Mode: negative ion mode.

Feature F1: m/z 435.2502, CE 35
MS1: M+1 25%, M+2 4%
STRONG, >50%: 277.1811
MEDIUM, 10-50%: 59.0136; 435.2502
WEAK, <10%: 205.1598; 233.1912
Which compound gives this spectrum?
C23H35N2O6-; most likely C23H36N2O6 as [M-H]-. No structure assigned. Class: Carboxylic acids and derivatives. RT = 587 s.
Assigned peaks: m/z 59.0136 C2H3O2-; m/z 205.1598 C14H21O-; m/z 233.1912 C16H25O-; m/z 277.1811 C17H25O3-; m/z 435.2502 C23H35N2O6- precursor
Ranked candidates for C23H36N2O6 [M-H]-: CC(C)(C)c1cc(CCC(=O)OCCNC(=O)C(=O)NCCO)cc(C(C)(C)C)c1O (in silico) 0.22; other 0.78

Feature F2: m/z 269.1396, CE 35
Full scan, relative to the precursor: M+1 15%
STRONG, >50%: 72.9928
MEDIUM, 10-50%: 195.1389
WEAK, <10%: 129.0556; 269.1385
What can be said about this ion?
C14H21O5-; most likely C14H22O5 as [M-H]-. No structure assigned. RT = 566 s.
Assigned peaks: m/z 72.9928 C2HO3-; m/z 129.0556 C6H9O3-; m/z 195.1389 C12H19O2-; m/z 269.1385 C14H21O5- precursor
Ranked candidates for C14H22O5 [M-H]-: O=C(O)C(O)C(C(=O)O)C12CCCCC1CCCC2 0.25; other 0.75

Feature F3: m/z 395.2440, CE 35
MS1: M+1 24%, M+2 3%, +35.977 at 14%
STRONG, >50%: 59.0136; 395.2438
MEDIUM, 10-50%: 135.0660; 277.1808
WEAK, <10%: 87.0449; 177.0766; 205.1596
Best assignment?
Composition C22H35O6-; not identified further. RT = 582 s.
Assigned peaks: m/z 59.0136 C2H3O2-; m/z 87.0449 C4H7O2-; m/z 135.0660 C5H11O4-; m/z 177.0766 C7H13O5-; m/z 205.1596 C14H21O-; m/z 277.1808 C17H25O3-; m/z 395.2438 C22H35O6- precursor

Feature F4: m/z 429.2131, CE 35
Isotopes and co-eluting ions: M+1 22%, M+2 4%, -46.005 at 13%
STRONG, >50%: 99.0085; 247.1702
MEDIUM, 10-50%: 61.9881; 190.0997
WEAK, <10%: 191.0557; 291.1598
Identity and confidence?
Best ion formula, uncertain: C21H33O9-. RT = 566 s.
Assigned peaks: m/z 99.0085 C4H3O3-; m/z 190.0997 C12H14O2-•; m/z 191.0557 C7H11O6-; m/z 247.1702 C16H23O2-; m/z 291.1598 C17H23O4-

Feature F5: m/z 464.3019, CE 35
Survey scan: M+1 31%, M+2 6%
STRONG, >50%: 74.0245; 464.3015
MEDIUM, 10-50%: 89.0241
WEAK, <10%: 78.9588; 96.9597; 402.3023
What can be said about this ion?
[M-H]- of C26H43NO6: glycocholic acid, CC(CCC(=O)NCC(=O)O)C1CCC2C3C(O)CC4CC(O)CCC4(C)C3CC(O)C12C, or an isomer much like it. Class: Steroids and steroid derivatives. RT = 594 s.
Assigned peaks: m/z 74.0245 C2H4NO2-; m/z 89.0241 C3H5O3-; m/z 464.3015 C26H42NO6- precursor
Ranked candidates for C26H43NO6 [M-H]-: glycocholic acid, CC(CCC(=O)NCC(=O)O)C1CCC2C3C(O)CC4CC(O)CCC4(C)C3CC(O)C12C 0.27; glycohyocholic acid, CC(CCC(=O)NCC(=O)O)C1CCC2C3C(O)C(O)C4CC(O)CCC4(C)C3CCC12C 0.09; CC(CCC(=O)NCC(=O)O)C1CCC2C3CC(O)C4CC(O)CCC4(C)C3CC(O)C12C 0.07; CC(CCC(=O)NCC(=O)O)C1CCC2C3(O)CCC4CC(O)CCC4(C)C3CC(O)C12C 0.06; CC(CCC(=O)NCC(=O)O)C1CCC2C3CC(O)C4(O)CC(O)CCC4(C)C3CCC12C 0.05; other 0.46

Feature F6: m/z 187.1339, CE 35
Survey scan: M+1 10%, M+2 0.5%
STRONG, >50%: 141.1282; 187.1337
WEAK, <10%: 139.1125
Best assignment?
Composition C10H19O3-; not identified further. Class: Fatty Acyls. RT = 583 s.
Assigned peaks: m/z 139.1125 C9H15O-; m/z 141.1282 C9H17O-; m/z 187.1337 C10H19O3- precursor

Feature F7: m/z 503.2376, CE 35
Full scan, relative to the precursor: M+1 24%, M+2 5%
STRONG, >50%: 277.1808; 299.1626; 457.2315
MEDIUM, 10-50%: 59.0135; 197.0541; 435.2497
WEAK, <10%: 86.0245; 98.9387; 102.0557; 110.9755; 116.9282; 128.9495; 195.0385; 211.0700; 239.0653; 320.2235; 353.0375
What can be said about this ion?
Composition C24H36N2NaO8-; not identified further. Class: Carboxylic acids and derivatives. This ion alone may not settle the call. RT = 590 s.
Assigned peaks: m/z 59.0135 C2H3O2-; m/z 86.0245 C3H4NO2-; m/z 102.0557 C4H8NO2-; m/z 195.0385 C6H8N2NaO4-; m/z 197.0541 C6H10N2NaO4-; m/z 211.0700 C7H12N2NaO4-; m/z 239.0653 C8H12N2NaO5-; m/z 277.1808 C17H25O3-; m/z 299.1626 C17H24NaO3-; m/z 435.2497 C23H35N2O6-; m/z 457.2315 C23H34N2NaO6-

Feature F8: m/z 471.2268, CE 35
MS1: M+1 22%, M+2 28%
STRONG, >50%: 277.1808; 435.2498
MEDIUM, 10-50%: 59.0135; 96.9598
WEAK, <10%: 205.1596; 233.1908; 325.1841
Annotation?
C23H36ClN2O6-; most likely C23H36N2O6 as [M+Cl]-. No structure assigned. Class: Carboxylic acids and derivatives. RT = 588 s.
Assigned peaks: m/z 59.0135 C2H3O2-; m/z 205.1596 C14H21O-; m/z 233.1908 C16H25O-; m/z 277.1808 C17H25O3-; m/z 435.2498 C23H35N2O6-
Ranked candidates for C23H36N2O6 [M+Cl]-: CC(C)(C)c1cc(CCC(=O)OCCNC(=O)C(=O)NCCO)cc(C(C)(C)C)c1O (in silico) 0.21; other 0.79

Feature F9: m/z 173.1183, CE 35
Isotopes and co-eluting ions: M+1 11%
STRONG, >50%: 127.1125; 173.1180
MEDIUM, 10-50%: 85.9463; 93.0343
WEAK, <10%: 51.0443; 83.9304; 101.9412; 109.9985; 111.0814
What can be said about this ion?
Composition C9H17O3-; not identified further. RT = 564 s.
Assigned peaks: m/z 93.0343 C6H5O-; m/z 111.0814 C7H11O-; m/z 127.1125 C8H15O-; m/z 173.1180 C9H17O3- precursor

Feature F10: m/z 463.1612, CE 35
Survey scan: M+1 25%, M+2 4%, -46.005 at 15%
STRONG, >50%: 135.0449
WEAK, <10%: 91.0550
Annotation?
Composition C23H27O10-; not identified further. Class: Benzene and substituted derivatives. RT = 558 s.
Assigned peaks: m/z 91.0550 C7H7-; m/z 135.0449 C8H7O2-

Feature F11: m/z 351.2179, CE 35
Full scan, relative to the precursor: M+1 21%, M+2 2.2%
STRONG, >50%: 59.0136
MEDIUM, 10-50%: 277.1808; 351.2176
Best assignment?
Composition C20H31O5-; not identified further. RT = 587 s.
Assigned peaks: m/z 59.0136 C2H3O2-; m/z 277.1808 C17H25O3-; m/z 351.2176 C20H31O5- precursor

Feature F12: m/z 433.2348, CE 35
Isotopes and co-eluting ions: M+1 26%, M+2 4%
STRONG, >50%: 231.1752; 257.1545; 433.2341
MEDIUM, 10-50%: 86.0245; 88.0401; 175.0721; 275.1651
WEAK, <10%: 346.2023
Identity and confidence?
Best ion formula, uncertain: C23H33N2O6-. RT = 592 s.
Assigned peaks: m/z 86.0245 C3H4NO2-; m/z 88.0401 C3H6NO2-; m/z 175.0721 C6H11N2O4-; m/z 231.1752 C16H23O-; m/z 257.1545 C17H21O2-; m/z 275.1651 C17H23O3-; m/z 346.2023 C20H28NO4-; m/z 433.2341 C23H33N2O6- precursor

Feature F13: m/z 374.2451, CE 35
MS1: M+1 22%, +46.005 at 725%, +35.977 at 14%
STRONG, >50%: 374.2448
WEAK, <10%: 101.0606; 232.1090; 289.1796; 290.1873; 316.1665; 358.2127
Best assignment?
Composition C21H32N3O3-; not identified further. Class: Benzene and substituted derivatives. RT = 568 s.
Assigned peaks: m/z 101.0606 C5H9O2-; m/z 232.1090 C12H14N3O2-; m/z 289.1796 C18H25O3-; m/z 290.1873 C16H24N3O2-; m/z 316.1665 C17H22N3O3-; m/z 358.2127 C20H28N3O3-; m/z 374.2448 C21H32N3O3- precursor

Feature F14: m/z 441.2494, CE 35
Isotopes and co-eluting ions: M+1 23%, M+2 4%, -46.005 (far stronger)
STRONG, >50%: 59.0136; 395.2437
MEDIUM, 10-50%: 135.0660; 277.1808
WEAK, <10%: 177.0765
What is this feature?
Composition C23H37O8-; not identified further. RT = 585 s.
Assigned peaks: m/z 59.0136 C2H3O2-; m/z 135.0660 C5H11O4-; m/z 177.0765 C7H13O5-; m/z 277.1808 C17H25O3-; m/z 395.2437 C22H35O6-

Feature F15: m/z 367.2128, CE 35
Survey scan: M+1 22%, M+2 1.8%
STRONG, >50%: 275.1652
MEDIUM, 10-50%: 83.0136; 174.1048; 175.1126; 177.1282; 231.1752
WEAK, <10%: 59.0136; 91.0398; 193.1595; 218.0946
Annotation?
C20H31O6-; most likely C20H32O6 as [M-H]-. No structure assigned. Class: Prenol lipids. RT = 569 s.
Assigned peaks: m/z 59.0136 C2H3O2-; m/z 83.0136 C4H3O2-; m/z 91.0398 C3H7O3-; m/z 174.1048 C12H14O-•; m/z 175.1126 C12H15O-; m/z 177.1282 C12H17O-; m/z 193.1595 C13H21O-; m/z 231.1752 C16H23O-; m/z 275.1652 C17H23O3-

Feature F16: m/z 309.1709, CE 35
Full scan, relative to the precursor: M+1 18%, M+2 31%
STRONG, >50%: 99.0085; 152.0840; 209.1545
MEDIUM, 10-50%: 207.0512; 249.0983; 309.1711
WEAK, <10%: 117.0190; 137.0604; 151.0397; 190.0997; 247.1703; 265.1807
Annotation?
Composition C17H25O5-; not identified further. RT = 575 s.
Assigned peaks: m/z 99.0085 C4H3O3-; m/z 117.0190 C4H5O4-; m/z 137.0604 C8H9O2-; m/z 151.0397 C8H7O3-; m/z 152.0840 C9H12O2-•; m/z 209.1545 C13H21O2-; m/z 247.1703 C16H23O2-; m/z 265.1807 C16H25O3-; m/z 309.1711 C17H25O5- precursor

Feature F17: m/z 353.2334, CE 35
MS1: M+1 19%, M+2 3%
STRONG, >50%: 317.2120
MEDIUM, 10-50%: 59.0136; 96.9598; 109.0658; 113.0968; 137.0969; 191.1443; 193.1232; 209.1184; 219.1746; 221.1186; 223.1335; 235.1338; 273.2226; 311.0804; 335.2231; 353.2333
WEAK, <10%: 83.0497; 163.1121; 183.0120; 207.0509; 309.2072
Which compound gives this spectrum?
Formula C20H34O5, ion [M-H]-. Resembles alprostadil (CCCCCC(O)C=CC1C(O)CC(=O)C1CCCCCCC(=O)O) but not peak for peak; possibly an isomer. Alternative with the same formula: Prostaglandin H1 (CCCCCC(O)C=CC1C2CC(OO2)C1CCCCCCC(=O)O). (Fatty Acyls). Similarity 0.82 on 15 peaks. RT = 567 s.
Assigned peaks: m/z 59.0136 C2H3O2-; m/z 109.0658 C7H9O-; m/z 113.0968 C7H13O-; m/z 137.0969 C9H13O-; m/z 163.1121 C11H15O-; m/z 191.1443 C13H19O-; m/z 209.1184 C12H17O3-; m/z 219.1746 C15H23O-; m/z 221.1186 C13H17O3-; m/z 223.1335 C13H19O3-; m/z 235.1338 C14H19O3-; m/z 273.2226 C19H29O-; m/z 317.2120 C20H29O3-; m/z 353.2333 C20H33O5- precursor

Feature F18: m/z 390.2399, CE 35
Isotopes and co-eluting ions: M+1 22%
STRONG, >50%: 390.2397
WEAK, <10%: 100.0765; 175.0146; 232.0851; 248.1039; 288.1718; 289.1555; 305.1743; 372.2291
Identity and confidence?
Composition C21H32N3O4-; not identified further. RT = 591 s.
Assigned peaks: m/z 100.0765 C5H10NO-; m/z 232.0851 C12H12N2O3-•; m/z 248.1039 C12H14N3O3-; m/z 288.1718 C16H22N3O2-; m/z 289.1555 C16H21N2O3-; m/z 305.1743 C18H25O4-; m/z 372.2291 C21H30N3O3-; m/z 390.2397 C21H32N3O4- precursor

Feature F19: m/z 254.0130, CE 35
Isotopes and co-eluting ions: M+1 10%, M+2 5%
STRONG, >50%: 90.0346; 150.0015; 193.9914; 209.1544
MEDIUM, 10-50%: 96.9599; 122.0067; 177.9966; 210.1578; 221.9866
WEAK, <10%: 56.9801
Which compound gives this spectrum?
Composition C10H8NO5S-; not identified further. RT = 558 s.
Assigned peaks: m/z 56.9801 C2HS-; m/z 90.0346 C6H4N-; m/z 96.9599 HO4S-; m/z 122.0067 C6H4NS-; m/z 150.0015 C7H4NOS-

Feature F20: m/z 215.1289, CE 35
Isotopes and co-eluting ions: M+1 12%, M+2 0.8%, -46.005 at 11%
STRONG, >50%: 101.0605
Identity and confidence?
Composition C11H19O4-; not identified further. RT = 583 s.
Assigned peaks: m/z 101.0605 C5H9O2-

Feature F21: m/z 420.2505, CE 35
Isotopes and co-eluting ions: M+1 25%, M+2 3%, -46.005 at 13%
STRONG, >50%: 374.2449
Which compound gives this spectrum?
Composition C22H34N3O5-; not identified further. Class: Benzene and substituted derivatives. RT = 573 s.
Assigned peaks: m/z 374.2449 C21H32N3O3-

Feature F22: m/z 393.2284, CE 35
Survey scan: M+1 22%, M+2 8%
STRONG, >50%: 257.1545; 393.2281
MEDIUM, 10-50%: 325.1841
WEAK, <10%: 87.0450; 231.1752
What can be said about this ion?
C22H33O6-; most likely C22H34O6 as [M-H]-. No structure assigned. RT = 583 s.
Assigned peaks: m/z 87.0450 C4H7O2-; m/z 231.1752 C16H23O-; m/z 257.1545 C17H21O2-; m/z 393.2281 C22H33O6- precursor
Ranked candidates for C22H34O6 [M-H]-: CC(C)(C)c1cc(C=CC(=O)OCC(CO)(CO)CO)cc(C(C)(C)C)c1O (in silico) 0.20; other 0.80

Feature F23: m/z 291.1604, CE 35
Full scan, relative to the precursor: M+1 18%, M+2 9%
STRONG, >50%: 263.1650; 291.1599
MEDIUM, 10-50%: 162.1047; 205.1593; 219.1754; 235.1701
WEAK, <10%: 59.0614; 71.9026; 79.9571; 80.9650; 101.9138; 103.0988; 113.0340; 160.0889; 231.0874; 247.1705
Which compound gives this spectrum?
C17H23O4-; most likely C17H24O4 as [M-H]-. No structure assigned. RT = 590 s.
Assigned peaks: m/z 162.1047 C11H14O-•; m/z 205.1593 C14H21O-; m/z 219.1754 C15H23O-; m/z 235.1701 C15H23O2-; m/z 247.1705 C16H23O2-; m/z 263.1650 C16H23O3-; m/z 291.1599 C17H23O4- precursor
Ranked candidates for C17H24O4 [M-H]-: 3-(3,5-ditert-butyl-4-hydroxyphenyl)-2-oxopropanoic acid, CC(C)(C)c1cc(CC(=O)C(=O)O)cc(C(C)(C)C)c1O 0.28; other 0.72

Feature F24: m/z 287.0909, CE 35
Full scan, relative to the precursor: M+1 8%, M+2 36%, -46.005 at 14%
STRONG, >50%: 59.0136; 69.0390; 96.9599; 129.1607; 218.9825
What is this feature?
Unknown. RT = 573 s

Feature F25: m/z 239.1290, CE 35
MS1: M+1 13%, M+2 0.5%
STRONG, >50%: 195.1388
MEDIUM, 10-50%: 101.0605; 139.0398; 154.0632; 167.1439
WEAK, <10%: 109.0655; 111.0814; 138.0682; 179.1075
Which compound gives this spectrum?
C13H19O4-; most likely C13H20O4 as [M-H]-. No structure assigned. RT = 576 s.
Assigned peaks: m/z 101.0605 C5H9O2-; m/z 109.0655 C7H9O-; m/z 111.0814 C7H11O-; m/z 139.0398 C7H7O3-; m/z 154.0632 C8H10O3-•; m/z 167.1439 C11H19O-; m/z 179.1075 C11H15O2-; m/z 195.1388 C12H19O2-
Ranked candidates for C13H20O4 [M-H]-: CC(C)CC(=O)C1=C(O)C(CC(C)C)OC1=O 0.07; CC(C)(C)C(=O)C1(O)OC(=O)C=C1C(C)(C)C (in silico) 0.07; other 0.86

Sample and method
Species: Homo sapiens
MS platform: Thermo Fusion Tribrid Orbitrap
Study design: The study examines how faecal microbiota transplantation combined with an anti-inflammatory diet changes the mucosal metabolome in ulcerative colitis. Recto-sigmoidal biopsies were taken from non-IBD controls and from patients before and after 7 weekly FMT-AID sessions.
Treatment: before FMT-AID
Material: colon biopsy
Clinical group: ulcerative colitis
Sample metadata: factor: Pre-FMT; sample source: Biopsy
Data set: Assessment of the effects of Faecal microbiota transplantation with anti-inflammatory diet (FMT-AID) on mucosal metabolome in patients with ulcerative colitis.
